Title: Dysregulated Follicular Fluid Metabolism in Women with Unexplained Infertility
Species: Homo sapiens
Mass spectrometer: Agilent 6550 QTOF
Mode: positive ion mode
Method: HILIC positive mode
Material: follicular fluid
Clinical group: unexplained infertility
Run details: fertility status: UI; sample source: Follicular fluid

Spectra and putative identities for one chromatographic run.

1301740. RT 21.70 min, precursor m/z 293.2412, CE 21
DOMINANT [above 70% of base peak]: 160.1313 [C8H18NO2+] | TRACE [below 10%]: 100.0720 102.0894 [C5H12NO+] 113.0690 136.0069 140.0712 142.1214 [C8H16NO+] 144.1258 149.0213 161.1340 223.9742 259.1103 286.1795 293.2399 [C14H33N2O4+ precursor]
Call: [M+H]+ of C14H32N2O4: Edetol, CC(O)CN(CCN(CC(C)O)CC(C)O)CC(C)O, or an isomer much like it.
Structure candidates for C14H32N2O4 [M+H]+, most likely first: Edetol, CC(O)CN(CCN(CC(C)O)CC(C)O)CC(C)O, p=0.47; not listed, p=0.53

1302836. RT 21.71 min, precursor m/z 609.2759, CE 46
DOMINANT [above 70% of base peak]: 174.0886 [C11H12NO+] 195.0630 [C10H11O4+] | MINOR [10-30%]: 192.0984 327.0775 365.1822 [C22H25N2O3+] 397.2062 [C20H31NO7+•] | TRACE [below 10%]: 124.0020 132.0797 141.0530 143.0727 149.0587 152.0418 152.0676 159.0669 160.0740 [C10H10NO+] 167.0699 168.1119 175.0944 185.0819 188.1040 [C12H14NO+] 198.0859 200.1035 210.0880 212.0987 229.1260 232.0471 236.1256 [C13H18NO3+] 254.1323 266.1353 282.2754 308.2840 318.1389 336.1581 350.1531 383.1404 [C17H23N2O8+] 448.1934
Call: [M+H]+ of C33H40N2O9: Reserpine, COC(=O)C1C2CC3c4[nH]c5cc(OC)ccc5c4CCN3CC2CC(OC(=O)c2cc(OC)c(OC)c(OC)c2)C1OC, or an isomer much like it.
Structure candidates for C33H40N2O9 [M+H]+, most likely first: Reserpine, COC(=O)C1C2CC3c4[nH]c5cc(OC)ccc5c4CCN3CC2CC(OC(=O)c2cc(OC)c(OC)c(OC)c2)C1OC, p=0.39; Methoserpidine, COC(=O)C1C2CC3c4[nH]c5ccc(OC)cc5c4CCN3CC2CC(OC(=O)c2cc(OC)c(OC)c(OC)c2)C1OC, p=0.09; not listed, p=0.52

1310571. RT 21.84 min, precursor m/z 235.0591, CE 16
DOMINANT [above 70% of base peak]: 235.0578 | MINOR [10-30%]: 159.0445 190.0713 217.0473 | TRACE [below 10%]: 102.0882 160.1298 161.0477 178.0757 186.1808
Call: Unknown.

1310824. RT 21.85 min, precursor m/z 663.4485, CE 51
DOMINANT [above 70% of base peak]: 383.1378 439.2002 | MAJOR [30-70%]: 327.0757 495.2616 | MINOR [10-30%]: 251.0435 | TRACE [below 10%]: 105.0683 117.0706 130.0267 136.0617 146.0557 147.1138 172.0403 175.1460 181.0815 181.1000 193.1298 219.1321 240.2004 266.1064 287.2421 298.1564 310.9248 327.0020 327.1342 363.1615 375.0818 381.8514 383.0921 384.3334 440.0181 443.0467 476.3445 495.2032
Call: Unassigned.

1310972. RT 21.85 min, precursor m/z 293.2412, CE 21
DOMINANT [above 70% of base peak]: 160.1317 [C8H18NO2+] | MINOR [10-30%]: 142.1212 [C8H16NO+] | TRACE [below 10%]: 100.0754 102.0897 [C5H12NO+] 111.0899 113.0703 125.0941 128.0996 157.0952 161.1353 178.0395 194.1611 196.9641 218.0798 223.9741 224.0919 267.1343
Call: [M+H]+ of C14H32N2O4: Edetol, CC(O)CN(CCN(CC(C)O)CC(C)O)CC(C)O, or an isomer much like it.
Structure candidates for C14H32N2O4 [M+H]+, most likely first: Edetol, CC(O)CN(CCN(CC(C)O)CC(C)O)CC(C)O, p=0.47; not listed, p=0.53

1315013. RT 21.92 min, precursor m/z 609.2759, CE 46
DOMINANT [above 70% of base peak]: 174.0893 [C11H12NO+] 195.0634 [C10H11O4+] | MINOR [10-30%]: 327.0775 365.1826 [C22H25N2O3+] | TRACE [below 10%]: 109.0997 127.1096 132.0799 [C9H10N+] 133.0340 139.0742 [C8H11O2+] 147.0674 167.0695 188.1065 190.0872 192.1024 200.1072 211.1523 224.1256 [C12H18NO3+] 236.1266 250.1072 252.2648 253.1275 261.1129 283.2826 304.1277 308.1664 310.3054 335.2412 336.1591 336.2358 348.1599 383.1348 395.1921 397.2094 439.2000 448.1950 535.5493
Call: [M+H]+ of C33H40N2O9. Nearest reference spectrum Reserpine, COC(=O)C1C2CC3c4[nH]c5cc(OC)ccc5c4CCN3CC2CC(OC(=O)c2cc(OC)c(OC)c(OC)c2)C1OC; the fit is partial, so an isomer is as likely.

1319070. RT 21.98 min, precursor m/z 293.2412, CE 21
DOMINANT [above 70% of base peak]: 160.1312 [C8H18NO2+] | MINOR [10-30%]: 142.1215 [C8H16NO+] | TRACE [below 10%]: 100.0743 102.0899 105.0692 111.0897 113.0696 125.0924 127.1200 129.1013 139.0865 139.1194 157.0944 161.1354 196.9635 223.9741 232.0755 235.0565 238.1092 250.9846 259.1072 267.1316 275.0800 293.2401 [C14H33N2O4+ precursor]
Call: [M+H]+ of C14H32N2O4: Edetol, CC(O)CN(CCN(CC(C)O)CC(C)O)CC(C)O, or an isomer much like it.
Structure candidates for C14H32N2O4 [M+H]+, most likely first: Edetol, CC(O)CN(CCN(CC(C)O)CC(C)O)CC(C)O, p=0.46; not listed, p=0.54

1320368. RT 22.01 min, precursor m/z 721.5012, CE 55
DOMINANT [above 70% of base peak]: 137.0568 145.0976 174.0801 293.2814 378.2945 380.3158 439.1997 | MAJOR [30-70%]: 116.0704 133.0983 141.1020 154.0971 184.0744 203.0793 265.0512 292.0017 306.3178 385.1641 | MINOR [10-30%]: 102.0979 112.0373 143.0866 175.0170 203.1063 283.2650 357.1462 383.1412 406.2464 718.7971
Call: No confident match or formula.

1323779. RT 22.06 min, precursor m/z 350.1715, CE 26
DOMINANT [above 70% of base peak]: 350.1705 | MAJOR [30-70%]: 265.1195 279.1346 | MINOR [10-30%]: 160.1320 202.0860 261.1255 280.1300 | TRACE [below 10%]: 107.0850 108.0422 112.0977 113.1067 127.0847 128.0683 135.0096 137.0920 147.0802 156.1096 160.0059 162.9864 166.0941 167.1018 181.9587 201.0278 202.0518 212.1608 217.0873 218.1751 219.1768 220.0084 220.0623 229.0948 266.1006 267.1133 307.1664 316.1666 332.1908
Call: Not annotated.

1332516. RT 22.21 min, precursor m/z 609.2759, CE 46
DOMINANT [above 70% of base peak]: 174.0904 195.0631 [C10H11O4+] | MINOR [10-30%]: 327.0731 [C20H11N2O3+] | TRACE [below 10%]: 105.0627 111.0434 [C6H7O2+] 124.0486 129.0670 143.0769 147.0782 [C10H11O+] 148.0743 [C9H10NO+] 152.0465 155.0811 161.0536 162.0880 167.0658 173.0593 176.1063 184.0694 188.1072 192.0981 198.1201 200.1085 215.1784 224.1233 227.1159 236.1257 [C13H18NO3+] 238.1041 [C12H16NO4+] 277.1387 320.1237 321.1313 365.1854 [C27H25O+] 366.1860 383.1366 392.2456 439.2016 [C21H31N2O8+] 448.1935
Call: [M+H]+ of C33H40N2O9: Reserpine, COC(=O)C1C2CC3c4[nH]c5cc(OC)ccc5c4CCN3CC2CC(OC(=O)c2cc(OC)c(OC)c(OC)c2)C1OC, or an isomer much like it.
Structure candidates for C33H40N2O9 [M+H]+, most likely first: Reserpine, COC(=O)C1C2CC3c4[nH]c5cc(OC)ccc5c4CCN3CC2CC(OC(=O)c2cc(OC)c(OC)c(OC)c2)C1OC, p=0.38; Methoserpidine, COC(=O)C1C2CC3c4[nH]c5ccc(OC)cc5c4CCN3CC2CC(OC(=O)c2cc(OC)c(OC)c(OC)c2)C1OC, p=0.09; not listed, p=0.53

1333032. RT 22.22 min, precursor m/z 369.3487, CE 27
DOMINANT [above 70% of base peak]: 135.1153 [C10H15+] 147.1152 [C11H15+] 161.1303 [C12H17+] | MAJOR [30-70%]: 109.0993 [C8H13+] 123.1153 [C9H15+] 133.1010 149.1309 [C11H17+] 159.1156 [C12H15+] 175.1466 [C13H19+] 177.1617 [C13H21+] 266.1012 268.2550 | MINOR [10-30%]: 105.0668 107.0850 [C8H11+] 119.0839 [C9H11+] 121.0989 [C9H13+] 125.1059 137.0694 145.0994 [C11H13+] 156.1137 157.0960 160.1165 162.1340 173.1285 187.1463 [C14H19+] 190.0423 201.1613 [C15H21+] 205.0872 219.2083 [C16H27+] 225.1303 245.2307 252.0241 259.2364 265.1206 353.2807 369.3505 [C27H45+ precursor]
Call: The ion is C27H45+.

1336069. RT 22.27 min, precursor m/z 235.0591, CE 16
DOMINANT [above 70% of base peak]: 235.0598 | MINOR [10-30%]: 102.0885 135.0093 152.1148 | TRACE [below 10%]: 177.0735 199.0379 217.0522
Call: No annotation.

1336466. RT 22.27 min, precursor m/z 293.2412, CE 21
DOMINANT [above 70% of base peak]: 160.1316 [C8H18NO2+] | MINOR [10-30%]: 142.1222 | TRACE [below 10%]: 100.0754 102.0895 [C5H12NO+] 105.0690 110.0936 111.0907 113.0697 114.1256 157.0929 161.1335 223.9739 224.0917 259.1066 267.1349 277.2056 293.2400 [C14H33N2O4+ precursor]
Call: [M+H]+ of C14H32N2O4: Edetol, CC(O)CN(CCN(CC(C)O)CC(C)O)CC(C)O, or an isomer much like it.
Structure candidates for C14H32N2O4 [M+H]+, most likely first: Edetol, CC(O)CN(CCN(CC(C)O)CC(C)O)CC(C)O, p=0.47; not listed, p=0.53

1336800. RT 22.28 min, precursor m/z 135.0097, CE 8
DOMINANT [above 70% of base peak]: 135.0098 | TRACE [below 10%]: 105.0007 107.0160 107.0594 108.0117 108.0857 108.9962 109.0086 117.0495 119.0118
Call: Unassigned.

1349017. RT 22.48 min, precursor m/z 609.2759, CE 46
DOMINANT [above 70% of base peak]: 195.0634 [C10H11O4+] | MAJOR [30-70%]: 174.0895 [C11H12NO+] | TRACE [below 10%]: 120.0771 147.0798 [C10H11O+] 152.0452 159.0677 167.0692 [C9H11O3+] 184.0741 186.0921 192.0996 [C11H14NO2+] 196.0666 200.1054 [C13H14NO+] 204.1007 216.0019 224.1021 227.1169 236.1263 [C13H18NO3+] 238.1168 253.1342 261.1140 272.0653 276.1377 282.2753 304.1314 327.0721 328.0743 334.1633 336.1532 338.1607 365.1811 [C22H25N2O3+] 383.1334 395.1931 396.1942 397.2096 439.1924 448.1965
Call: C33H40N2O9, [M+H]+: Reserpine or an isomer (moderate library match). C12CC3c4[nH]c5cc(OC)ccc5c4CCN3CC1CC(OC(=O)c1cc(OC)c(OC)c(OC)c1)C(OC)C2C(=O)OC

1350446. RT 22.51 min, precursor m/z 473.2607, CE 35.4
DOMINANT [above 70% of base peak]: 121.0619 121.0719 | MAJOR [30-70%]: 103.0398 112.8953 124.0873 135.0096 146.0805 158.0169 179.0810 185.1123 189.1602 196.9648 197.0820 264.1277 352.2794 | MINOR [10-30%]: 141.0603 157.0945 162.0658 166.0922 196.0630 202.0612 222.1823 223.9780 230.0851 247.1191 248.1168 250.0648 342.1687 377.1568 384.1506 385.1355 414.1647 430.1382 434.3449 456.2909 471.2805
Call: Unassigned.

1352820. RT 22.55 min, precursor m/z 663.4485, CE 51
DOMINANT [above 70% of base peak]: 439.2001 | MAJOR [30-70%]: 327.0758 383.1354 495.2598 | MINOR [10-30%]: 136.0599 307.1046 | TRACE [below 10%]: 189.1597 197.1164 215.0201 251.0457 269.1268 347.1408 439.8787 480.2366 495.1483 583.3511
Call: Unassigned.

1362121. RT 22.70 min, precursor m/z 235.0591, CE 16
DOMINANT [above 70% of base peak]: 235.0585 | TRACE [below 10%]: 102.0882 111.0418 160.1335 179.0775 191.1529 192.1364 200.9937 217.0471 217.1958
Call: Not annotated.
